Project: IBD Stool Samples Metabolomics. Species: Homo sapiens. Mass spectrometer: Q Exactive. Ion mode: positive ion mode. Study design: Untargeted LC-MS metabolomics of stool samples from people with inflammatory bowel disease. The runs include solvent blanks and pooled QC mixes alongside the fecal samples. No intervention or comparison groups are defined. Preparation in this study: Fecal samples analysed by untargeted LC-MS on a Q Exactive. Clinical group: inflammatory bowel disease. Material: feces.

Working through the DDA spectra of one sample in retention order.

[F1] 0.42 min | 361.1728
strong (>30%): 86.0966 [C5H12N+] 200.1400 [C9H18N3O2+ loss of C5H7NO5] 129.1026 [C6H13N2O+] 72.0811 [C4H10N+] 84.0809 [C5H10N+] 147.0768 [C5H11N2O3+] 84.0446 [C4H6NO+] 130.0503 [C5H8NO3+]
medium (5-30%): 118.0865 [C5H12NO2+] 102.0551 [C4H8NO2+] 70.0655 [C4H8N+] 187.1446 [C9H19N2O2+ loss of C5H6N2O5] 244.0929 [C9H14N3O5+ loss of C5H11NO2] 226.0824 [C9H12N3O4+ loss of C5H13NO3] 201.1241 [C9H17N2O3+ loss of C5H8N2O4] 87.0555 [C3H7N2O+] 155.1182 [C8H15N2O+] 183.1134 [C9H15N2O2+ loss of C5H10N2O5] 216.0979 [C8H14N3O4+ loss of C6H11NO3] 141.1026 [C7H13N2O+] 133.0612 [C4H9N2O3+] 229.1183 [C10H17N2O4+ loss of C4H8N2O3] 88.0395 [C3H6NO2+] 228.1346 [C10H18N3O3+ loss of C4H7NO4] 74.0604 [C3H8NO+] 181.0611 [C8H9N2O3+ loss of C6H16N2O4] 101.0711 [C4H9N2O+] 143.1182 [C7H15N2O+]
Likely formula C14H24N4O7 ([M+H]+, ion C14H25N4O7+). Estimated probability 0.98.

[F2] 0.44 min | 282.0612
strong (>30%): 264.0504 [C12H10NO6+ loss of H2O] 218.0450 [C11H8NO4+ loss of CH2O2 + H2O] 236.0555 [C11H10NO5+ loss of CH2O2] 74.0609 282.0612 [C12H12NO7+ (precursor)] 182.0816 [C9H12NO3+ loss of C3O4]
medium (5-30%): 84.0815 136.0761 [C8H10NO+ loss of C4H2O6] 166.0501 [C8H8NO3+ loss of C4H4O4] 70.0660 [C4H8N+] 202.0505 [C11H8NO3+ loss of CH4O4] 266.0662 165.0549 [C9H9O3+ loss of C3H3NO4] 81.0343 [C5H5O+] 136.0397 [C7H6NO2+ loss of C5H6O5] 154.0503 [C7H8NO3+ loss of C5H4O4] 130.0867 84.0452 [C4H6NO+ loss of C8H6O6] 264.0866 192.0661 [C10H10NO3+ loss of C2H2O4] 265.0541 190.0502 [C10H8NO3+ loss of C2H4O4] 153.0424 [C7H7NO3+•] 220.0607 [C11H10NO4+ loss of CH2O3] 120.0811 [C8H10N+ loss of C4H2O7] 246.0399 [C12H8NO5+ loss of 2 H2O] 74.0586 152.0344 [C7H6NO3+ loss of C5H6O4]
Likely formula C12H11NO7 ([M+H]+, ion C12H12NO7+). Estimated probability 0.97.
Structure candidates for C12H11NO7 [M+H]+, most likely first: 5-(3-carboxypropanoylamino)benzene-1,3-dicarboxylic acid, O=C(O)CCC(=O)Nc1cc(C(=O)O)cc(C(=O)O)c1 (15%) | O=C(CCC(=O)C(=O)O)Nc1ccc(O)c(C(=O)O)c1 (in silico) (13%) | not listed (72%)

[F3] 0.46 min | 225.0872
strong (>30%): 154.0502 [C7H8NO3+ loss of C3H5NO]
medium (5-30%): 225.0871 [C10H13N2O4+ (precursor)] 178.0503 [C9H8NO3+ loss of CH5NO] 166.0502 [C8H8NO3+ loss of C2H5NO] 136.0398 [C7H6NO2+ loss of C3H7NO2] 72.0448 [C3H6NO+ loss of C7H7NO3] 180.0660 [C9H10NO3+ loss of CH3NO] 208.0609 [C10H10NO4+ loss of NH3] 155.0535 84.0810 [C5H10N+ loss of C5H3NO4]
weak (<5%): 207.0769 [C10H11N2O3+ loss of H2O] 196.0611 [C9H10NO4+ loss of CH3N] 208.0974 209.0452 162.0552 180.1023 96.0445 206.0816
Likely formula C10H12N2O4 ([M+H]+, ion C10H13N2O4+). Likely class: Benzene and substituted derivatives. Estimated probability 0.97.
Structure candidates for C10H12N2O4 [M+H]+, most likely first: 3-(3-aminopropanoylamino)-4-hydroxybenzoic acid, NCCC(=O)Nc1cc(C(=O)O)ccc1O (18%) | 5-(3-aminopropanoylamino)-2-hydroxybenzoic acid, NCCC(=O)Nc1ccc(O)c(C(=O)O)c1 (11%) | NCCC(=O)c1cc(O)c(O)cc1NC=O (in silico) (3%) | not listed (68%)

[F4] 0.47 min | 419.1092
strong (>30%): 401.0984 [C19H17N2O8+ loss of H2O] 419.1090 [C19H19N2O9+ (precursor)]
medium (5-30%): 383.0878 [C19H15N2O7+ loss of 2 H2O] 402.1019 86.0966 [C5H12N+] 72.0811 [C4H10N+] 120.0811 [C8H10N+] 384.0910 70.0655 [C4H8N+] 166.0865 [C9H12NO2+]
weak (<5%): 84.0809 [C5H10N+] 110.0715 74.0604 116.0709
Ion formula probably C19H19N2O9+. Estimated probability 0.67.

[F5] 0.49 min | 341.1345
strong (>30%): 341.1346 [C15H21N2O7+ (precursor)] 323.1239 [C15H19N2O6+ loss of H2O] 84.0810 [C5H10N+]
medium (5-30%): 70.0655 [C4H8N+] 120.0811 [C8H10N+] 166.0866 [C9H12NO2+ loss of C6H9NO5] 116.0709 [C5H10NO2+] 136.0762 [C8H10NO+] 192.0659 [C10H10NO3+ loss of C5H11NO4] 110.0715 100.0759 [C5H10NO+] 324.1269 219.0766 [C11H11N2O3+ loss of C4H10O4] 72.0811 [C4H10N+] 156.0770 86.0966 [C5H12N+] 178.0499 [C9H8NO3+ loss of C6H13NO4] 223.1079 [C11H15N2O3+ loss of C4H6O4] 130.0868 [C6H12NO2+] 129.1026 [C6H13N2O+] 84.0445 [C4H6NO+] 252.9908 182.0818 [C9H12NO3+ loss of C6H9NO4]
weak (<5%): 86.0602 [C4H8NO+] 201.0665 265.1185 [C13H17N2O4+ loss of C2H4O3] 81.0336 [C5H5O+] 131.0819 [C5H11N2O2+]
Ion formula probably C15H21N2O7+. Estimated probability 0.80.

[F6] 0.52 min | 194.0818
strong (>30%): 194.0818 [C10H12NO3+ (precursor)] 176.0710 [C10H10NO2+ loss of H2O]
medium (5-30%): 154.0501 [C7H8NO3+ loss of C3H4] 148.0760 [C9H10NO+ loss of CH2O2] 165.0648 120.0810 [C8H10N+ loss of C2H2O3] 136.0398 [C7H6NO2+ loss of C3H6O] 178.0865
weak (<5%): 96.0445 [C5H6NO+ loss of C5H6O2] 89.0598 [C4H9O2+ loss of C6H3NO] 177.0743 149.1075 178.0503 [C9H8NO3+ loss of CH4] 191.0406 151.0869 173.0300 130.0867 150.0917 [C9H12NO+ loss of CO2] 154.1229 70.0655 [C4H8N+ loss of C6H4O3] 166.0500 [C8H8NO3+ loss of C2H4] 120.0447 [C7H6NO+ loss of C3H6O2] 136.0760 [C8H10NO+ loss of C2H2O2] 153.0421 179.1184 110.0602 [C6H8NO+ loss of C4H4O2] 149.0598 [C9H9O2+ loss of CH3NO] 84.0810
Ion formula C10H12NO3+; adduct and structure open. Estimated probability 0.99.

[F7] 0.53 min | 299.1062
strong (>30%): 235.1078 [C12H15N2O3+ loss of CH4OS] 299.1062 [C13H19N2O4S+ (precursor)] 131.0529 [C6H11OS+ loss of C7H8N2O3] 217.0974 [C12H13N2O2+ loss of CH6O2S] 233.0922 [C12H13N2O3+ loss of CH6OS]
medium (5-30%): 281.0957 [C13H17N2O3S+ loss of H2O] 282.0798 [C13H16NO4S+ loss of NH3] 87.0264 [C4H7S+] 234.0763 [C12H12NO4+ loss of CH7NS] 215.0817 [C12H11N2O2+ loss of CH8O2S] 129.0372 [C6H9OS+ loss of C7H10N2O3] 216.0657 [C12H10NO3+ loss of CH9NOS] 195.0116 [C9H7O3S+ loss of C4H12N2O] 264.0691 [C13H14NO3S+ loss of H2O + NH3] 190.0503 [C10H8NO3+ loss of C3H11NOS] 236.1114 282.0978 263.0851 [C13H15N2O2S+ loss of 2 H2O] 103.0577 [C5H11S+ loss of C8H8N2O4] 84.0809 [C5H10N+] 218.1008
weak (<5%): 150.0790 194.0694 234.0947 88.0394 172.0395 207.0769 132.0563
Ion formula probably C13H19N2O4S+. Estimated probability 0.61.
Structure candidates for C13H18N2O4S [M+H]+, most likely first: CS(=O)CCNC(=O)NCCc1cccc(C(=O)O)c1 (7%) | CS(=O)CCNC(=O)NCCc1ccc(C(=O)O)cc1 (4%) | not listed (89%)

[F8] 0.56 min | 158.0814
strong (>30%): 158.0814 [C7H12NO3+ (precursor)] 100.0758 [C5H10NO+ loss of C2H2O2] 112.0759 [C6H10NO+ loss of CH2O2]
medium (5-30%): 84.0446 [C4H6NO+ loss of C3H6O2] 98.0602 [C5H8NO+ loss of C2H4O2] 113.9640 140.0710 [C7H10NO2+ loss of H2O] 70.0655 [C4H8N+ loss of C3H4O3] 113.0792 86.0602 [C4H8NO+ loss of C3H4O2]
weak (<5%): 130.0867 [C6H12NO2+ loss of CO] 125.0029
Likely formula C7H11NO3 ([M+H]+, ion C7H12NO3+). Estimated probability 0.86.
Structure candidates for C7H11NO3 [M+H]+, most likely first: 1-ethyl-5-oxopyrrolidine-2-carboxylic acid, CCN1C(=O)CCC1C(=O)O (16%) | N-acetylproline, CC(=O)N1CCCC1C(=O)O (3%) | not listed (81%)

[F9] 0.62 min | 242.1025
strong (>30%): 166.0501 [C8H8NO3+ loss of C3H8O2] 242.1023 [C11H16NO5+ (precursor)] 224.0919 [C11H14NO4+ loss of H2O]
medium (5-30%): 192.0660 [C10H10NO3+ loss of CH6O2] 174.0553 [C10H8NO2+ loss of CH8O3] 86.0966 148.0396 [C8H6NO2+ loss of C3H10O3] 206.0816 [C11H12NO3+ loss of 2 H2O] 197.1291 167.0535 84.0446 132.1023 210.0767 [C10H12NO4+ loss of CH4O]
weak (<5%): 225.0954 71.0495 129.0662 193.0695
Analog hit: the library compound | CC(Nc1cc(C(=O)O)ccc1O)C(O)O | [M+H]+ | delta +14.0157 | +CH2. That gives C11H15NO5 ([M+H]+). The link is tentative.

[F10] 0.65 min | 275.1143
strong (>30%): 275.1142 [C13H15N4O3+ (precursor)] 122.0716 [C6H8N3+ loss of C7H7NO3] 257.1036 [C13H13N4O2+ loss of H2O] 86.0966 123.0793 [C6H9N3+•]
medium (5-30%): 84.0810 [C5H10N+ loss of C8H5N3O3] 132.1023 81.0449 [C4H5N2+ loss of C9H10N2O3] 131.0530 189.1239 143.1183 145.0611 [C5H9N2O3+ loss of C8H6N2] 130.0866 60.0449 [C2H6NO+] 130.0503 [C5H8NO3+ loss of C8H7N3] 84.0446 [C4H6NO+ loss of C9H9N3O2] 117.0661 [C4H9N2O2+ loss of C9H6N2O] 191.1396 70.0655 [C4H8N+] 136.0399 [C7H6NO2+ loss of C6H9N3O] 120.0812 [C8H10N+ loss of C5H5N3O3] 258.1070 259.1096 157.1337 129.1027 138.0553 [C7H8NO2+ loss of C6H7N3O] 72.0811 [C4H10N+] 128.1075
Likely formula C13H14N4O3 ([M+H]+, ion C13H15N4O3+). Estimated probability 0.74.
Structure candidates for C13H14N4O3 [M+H]+, most likely first: Cc1ncc(CNc2cc(C(=O)O)ccc2O)c(N)n1 (in silico) (10%) | not listed (90%)

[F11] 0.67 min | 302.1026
strong (>30%): 302.1025 [C16H16NO5+ (precursor)] 284.0919 [C16H14NO4+ loss of H2O]
medium (5-30%): 86.0965 285.0954 130.0655 [C9H8N+ loss of C7H8O5]
weak (<5%): 185.1653 84.0809 [C5H10N+] 72.0811 [C4H10N+] 130.0866 258.1602 127.0505 132.1023 213.1602
Ion formula probably C16H16NO5+. Estimated probability 0.79.

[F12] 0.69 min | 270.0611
strong (>30%): 153.0423 [C7H7NO3+•] 164.0344 [C8H6NO3+ loss of C3H6O4] 210.0401 [C9H8NO5+ loss of C2H4O2] 224.0556 [C10H10NO5+ loss of CH2O2]
medium (5-30%): 270.0611 [C11H12NO7+ (precursor)] 140.0710 [C7H10NO2+ loss of C4H2O5] 252.0505 [C11H10NO6+ loss of H2O] 206.0452 [C10H8NO4+ loss of CH2O2 + H2O] 116.0709 252.0869 70.0655 [C4H8N+ loss of C7H4O7] 254.0663 165.0376 211.0437 135.0318 154.0511 [C7H8NO3+ loss of C4H4O4] 225.0588 84.0810 178.0506 [C9H8NO3+ loss of C2H4O4]
weak (<5%): 154.0447 134.0606 [C8H8NO+ loss of C3H4O6] 226.0710 [C10H12NO5+ loss of CO2] 234.0399 [C11H8NO5+ loss of 2 H2O] 252.1232 129.1026 86.0964 72.0812 234.0766
Likely formula C11H11NO7 ([M+H]+, ion C11H12NO7+). Likely class: Carboxylic acids and derivatives. Estimated probability 1.00.
Structure candidates for C11H11NO7 [M+H]+, most likely first: O=C(O)CC(Nc1cc(C(=O)O)ccc1O)C(=O)O (30%) | not listed (70%)

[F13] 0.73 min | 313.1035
strong (>30%): 313.1033 [C13H17N2O7+ (precursor)] 295.0927 [C13H15N2O6+ loss of H2O]
medium (5-30%): 164.0345 [C8H6NO3+ loss of C5H11NO4] 269.1133 [C12H17N2O5+ loss of CO2] 296.0767 [C13H14NO7+ loss of NH3] 278.0661 [C13H12NO6+ loss of H2O + NH3] 140.0712 [C7H10NO2+ loss of C6H7NO5] 70.0655 [C4H8N+] 86.0966 [C5H12N+] 132.0658 [C5H10NO3+ loss of C8H7NO4] 84.0810 [C5H10N+] 296.0945 72.0811 [C4H10N+] 260.0555 [C13H10NO5+ loss of 2 H2O + NH3] 110.0716 162.0552 [C9H8NO2+ loss of C4H9NO5] 87.0441 [C4H7O2+] 86.0601 [C4H8NO+] 98.0602 [C5H8NO+] 153.0422 [C7H7NO3+•] 146.0239 81.0338 [C5H5O+]
weak (<5%): 84.0446 [C4H6NO+] 174.0919 [C11H12NO+ loss of C2H5NO6] 116.0710 [C5H10NO2+ loss of C8H7NO5] 156.0771 223.1078 [C11H15N2O3+ loss of C2H2O4] 136.0397 [C7H6NO2+ loss of C6H11NO5]
Likely formula C13H16N2O7 ([M+H]+, ion C13H17N2O7+). Estimated probability 0.84.

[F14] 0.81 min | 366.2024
strong (>30%): 366.2028 [C18H28N3O5+ (precursor)] 348.1924 [C18H26N3O4+ loss of H2O] 84.0810 [C5H10N+]
medium (5-30%): 85.0650 [C5H9O+] 60.0449 [C2H6NO+] 126.0917 [C7H12NO+] 307.1296 [C15H19N2O5+ loss of C3H9N] 110.0716 [C5H8N3+] 207.1131 [C11H15N2O2+ loss of C7H13NO3] 154.0867 [C8H12NO2+] 136.0400 [C7H6NO2+] 138.0553 [C7H8NO2+] 86.0965 [C5H12N+] 70.0655 [C4H8N+] 116.0709 [C5H10NO2+] 349.1955 144.1021 [C7H14NO2+]
weak (<5%): 209.1399 120.0811 [C8H10N+] 237.1347 268.1272 251.1515 204.0871 [C8H14NO5+ loss of C10H14N2] 188.0711 [C11H10NO2+ loss of C7H18N2O3] 67.0546 [C5H7+] 84.0445 [C4H6NO+] 247.1080 [C13H15N2O3+ loss of C5H13NO2] 72.0812 [C4H10N+]
Likely formula C18H27N3O5 ([M+H]+, ion C18H28N3O5+). Estimated probability 0.76.

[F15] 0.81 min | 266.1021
strong (>30%): 266.1021 [C13H16NO5+ (precursor)] 248.0919 [C13H14NO4+ loss of H2O]
medium (5-30%): 86.0966 [C5H12N+ loss of C8H4O5] 84.0809 [C5H10N+ loss of C8H6O5] 230.0816 [C13H12NO3+ loss of 2 H2O] 220.1080 95.0492 [C6H7O+ loss of C7H9NO4] 153.0426 [C7H7NO3+•] 154.0503 [C7H8NO3+ loss of C6H8O2] 83.0493 [C5H7O+ loss of C8H9NO4] 122.0715 72.0811 [C4H10N+ loss of C9H6O5] 70.0655 [C4H8N+ loss of C9H8O5] 120.0812 [C8H10N+ loss of C5H6O5] 152.0344 [C7H6NO3+ loss of C6H10O2] 113.0598 [C6H9O2+ loss of C7H7NO3] 204.0659 [C11H10NO3+ loss of C2H6O2] 164.0344 [C8H6NO3+ loss of C5H10O2] 151.0214 249.0866 116.0708 [C5H10NO2+ loss of C8H6O3] 202.0865 [C12H12NO2+ loss of CH2O2 + H2O] 190.0504 [C10H8NO3+ loss of C3H8O2] 192.0660 [C10H10NO3+ loss of C3H6O2] 247.1076 220.0605 [C11H10NO4+ loss of C2H6O] 136.0397 [C7H6NO2+ loss of C6H10O3] 220.0971 [C12H14NO3+ loss of CH2O2]
Ion formula probably C13H16NO5+. Estimated probability 0.83.

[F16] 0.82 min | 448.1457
strong (>30%): 154.0502 [C7H8NO3+] 73.0287 [C3H5O2+] 298.0924 [C13H16NO7+ loss of C5H10O5] 316.1029 [C13H18NO8+ loss of C5H8O4] 196.0611 [C9H10NO4+] 85.0286 [C4H5O2+] 178.0503 [C9H8NO3+] 280.0820 [C13H14NO6+ loss of C5H12O6] 97.0286 [C5H5O2+]
medium (5-30%): 86.0966 [C5H12N+] 115.0392 [C5H7O3+] 166.0502 [C8H8NO3+] 262.0712 220.0607 [C11H10NO4+] 57.0340 [C3H5O+] 69.0338 [C4H5O+] 72.0812 [C4H10N+] 152.0569 84.0809 [C5H10N+] 208.0609 [C10H10NO4+] 61.0289 [C2H5O2+] 127.0394 [C6H7O3+] 155.0536 129.1026 160.0397 [C9H6NO2+] 244.0611 [C13H10NO4+] 281.0860 136.0400 [C7H6NO2+]
Ion formula C18H26NO12+; adduct and structure open. Estimated probability 1.00.

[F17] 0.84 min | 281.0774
strong (>30%): 236.0556 [C11H10NO5+ loss of CH3NO] 263.0664 [C12H11N2O5+ loss of H2O] 218.0451 [C11H8NO4+ loss of CH5NO2] 235.0716 [C11H11N2O4+ loss of CH2O2] 100.0394 [C4H6NO2+ loss of C8H7NO4] 128.0346 [C5H6NO3+ loss of C7H7NO3] 190.0505 [C10H8NO3+ loss of C2H5NO3] 268.1295 120.0811 [C8H10N+ loss of C4H3NO6]
medium (5-30%): 136.0763 [C8H10NO+ loss of C4H3NO5] 200.0713 245.0561 [C12H9N2O4+ loss of 2 H2O] 84.0809 246.0764 281.0767 [C12H13N2O6+ (precursor)] 175.0869 [C10H11N2O+ loss of C2H2O5] 154.0502 [C7H8NO3+ loss of C5H5NO3] 136.0399 [C7H6NO2+ loss of C5H7NO4] 264.0504 [C12H10NO6+ loss of NH3] 104.0530 217.0611 [C11H9N2O3+ loss of CH2O2 + H2O] 72.0811 237.0591 70.0655 [C4H8N+] 202.0502 [C11H8NO3+ loss of CH5NO3] 87.0554 [C3H7N2O+ loss of C9H6O5] 177.1027 166.0865 [C9H12NO2+ loss of C3HNO4]
Ion formula C12H13N2O6+; adduct and structure open. Estimated probability 1.00.

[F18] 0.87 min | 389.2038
strong (>30%): 149.0236 [C8H5O3+] 86.0966 [C5H12N+] 132.1024 [C6H14NO2+] 84.0446 [C4H6NO+] 212.1034 [C9H14N3O3+ loss of C7H15NO4]
medium (5-30%): 129.0661 [C5H9N2O2+] 240.0981 [C10H14N3O4+ loss of C6H15NO3] 129.1025 [C6H13N2O+] 84.0810 [C5H10N+] 371.1935 [C16H27N4O6+ loss of H2O] 83.0606 [C4H7N2+] 71.0859 [C5H11+] 102.0551 [C4H8NO2+] 195.0771 [C9H11N2O3+ loss of C7H18N2O4] 147.0765 [C5H11N2O3+] 258.1087 [C10H16N3O5+ loss of C6H13NO2] 72.0812 [C4H10N+] 197.1291 [C10H17N2O2+ loss of C6H12N2O5] 241.0825 [C10H13N2O5+ loss of C6H16N2O2] 57.0704 [C4H9+] 167.0339 [C8H7O4+] 243.1347 [C11H19N2O4+ loss of C5H10N2O3] 70.0655 [C4H8N+] 213.0877 [C9H13N2O4+ loss of C7H16N2O3] 130.0503 [C5H8NO3+] 101.0712 [C4H9N2O+] 178.0501 [C9H8NO3+] 189.1237 [C8H17N2O3+]
Likely formula C16H28N4O7 ([M+H]+, ion C16H29N4O7+). Estimated probability 1.00.
Structure candidates for C16H28N4O7 [M+H]+, most likely first: Glu-Gln-Leu, CC(C)CC(NC(=O)C(CCC(N)=O)NC(=O)C(N)CCC(=O)O)C(=O)O (18%) | Gln-Glu-Leu, CC(C)CC(NC(=O)C(CCC(=O)O)NC(=O)C(N)CCC(N)=O)C(=O)O (6%) | Glu-Gln-Ile, CCC(C)C(NC(=O)C(CCC(N)=O)NC(=O)C(N)CCC(=O)O)C(=O)O (4%) | not listed (72%)

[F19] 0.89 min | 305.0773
strong (>30%): 269.0560 [C14H9N2O4+ loss of 2 H2O] 287.0666 [C14H11N2O5+ loss of H2O] 241.0610 [C13H9N2O3+ loss of CH2O2 + H2O]
medium (5-30%): 159.1131 270.0595 213.0662 [C12H9N2O2+ loss of C2H4O4] 86.0966 288.0703 145.0976 72.0811 187.1082 132.1024 173.0924 305.0771 [C14H13N2O6+ (precursor)] 129.1026 242.0643 100.0759 74.0604
weak (<5%): 84.0810 175.0999
Likely formula C14H12N2O6 ([M+H]+, ion C14H13N2O6+). Estimated probability 0.96.
Structure candidates for C14H12N2O6 [M+H]+, most likely first: O=C(O)C1Cc2cc3c(cc2NC1=O)NC(=O)C(C(=O)O)C3 (10%) | not listed (90%)

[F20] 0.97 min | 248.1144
strong (>30%): 248.1145 [C11H14N5O2+ (precursor)]
medium (5-30%): 230.1038 [C11H12N5O+ loss of H2O] 86.0966 123.0683 [C7H9NO+•] 70.0655 [C4H8N+ loss of C7H6N4O2] 225.9803 224.9271 134.0816 81.0338 [C5H5O+ loss of C6H9N5O]
weak (<5%): 201.1031 72.0811 [C4H10N+ loss of C7H4N4O2] 179.9746 151.9796 84.0810 [C5H10N+ loss of C6H4N4O2] 56.0500 [C3H6N+ loss of C8H8N4O2] 116.0707 [C5H10NO2+ loss of C6H4N4] 120.0812 [C8H10N+ loss of C3H4N4O2] 158.0607 243.9907 124.0874 [C6H10N3+ loss of C5H4N2O2] 231.0766 87.0999 114.0553 [C5H8NO2+ loss of C6H6N4] 184.0597 217.0958 [C10H11N5O+•] 130.0654 [C9H8N+ loss of C2H6N4O2] 212.0550 202.1068
Ion formula probably C11H14N5O2+. Estimated probability 0.64.

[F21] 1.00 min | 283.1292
strong (>30%): 60.0449 [C2H6NO+] 142.0503 [C6H8NO3+ loss of C7H11NO2] 102.0552 [C4H8NO2+ loss of C9H11NO3] 130.0503 [C5H8NO3+ loss of C8H11NO2] 238.0711 [C11H12NO5+ loss of C2H7N]
medium (5-30%): 114.0552 [C5H8NO2+ loss of C8H11NO3] 112.0395 [C5H6NO2+ loss of C8H13NO3] 154.0502 [C7H8NO3+ loss of C6H11NO2] 164.0345 [C8H6NO3+ loss of C5H13NO2] 84.0446 [C4H6NO+ loss of C9H13NO4] 283.1285 [C13H19N2O5+ (precursor)] 153.0425 [C7H7NO3+•] 210.0401 [C9H8NO5+ loss of C4H11N] 84.0809 [C5H10N+ loss of C8H9NO5] 164.0706 [C9H10NO2+ loss of C4H9NO3] 266.1028 [C13H16NO5+ loss of NH3] 192.0662 [C10H10NO3+ loss of C3H9NO2] 266.0660 140.0712 [C7H10NO2+ loss of C6H9NO3] 70.0656 [C4H8N+] 89.0599 [C4H9O2+ loss of C9H10N2O3] 170.0450 [C7H8NO4+ loss of C6H11NO] 86.0966 [C5H12N+ loss of C8H7NO5]
weak (<5%): 120.0810 [C8H10N+ loss of C5H9NO5] 223.0718 [C10H11N2O4+ loss of C3H8O] 239.0750 160.0758 [C10H10NO+ loss of C3H9NO4] 81.0337 [C5H5O+]
Likely formula C13H15NO5 ([M+NH4]+, ion C13H19N2O5+). Estimated probability 0.82.

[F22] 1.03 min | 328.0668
strong (>30%): 274.0349 [C13H8NO6+ loss of 3 H2O] 292.0456 [C13H10NO7+ loss of 2 H2O] 154.0503 [C7H8NO3+ loss of C6H6O6] 311.0673
medium (5-30%): 136.0398 [C7H6NO2+ loss of C6H8O7] 310.0560 [C13H12NO8+ loss of H2O] 67.0183 [C4H3O+] 70.0655 [C4H8N+] 256.0241 275.0387 84.0810 [C5H10N+] 86.0966 111.0443 [C6H7O2+] 166.0502 [C8H8NO3+ loss of C5H6O6] 162.0188 293.0475 72.0811 232.0243 [C11H6NO5+ loss of C2H8O4] 250.0349 [C11H8NO6+ loss of C2H6O3] 264.0509 [C12H10NO6+ loss of CH2O2 + H2O] 129.0186 [C5H5O4+ loss of C8H9NO5] 283.1290 116.0710 [C5H10NO2+] 126.0553 [C6H8NO2+] 130.0503 [C5H8NO3+ loss of C8H6O6] 230.0450 [C12H8NO4+ loss of CH6O5] 102.0552 [C4H8NO2+] 174.0919
Ion formula C13H14NO9+; adduct and structure open. Estimated probability 0.99.
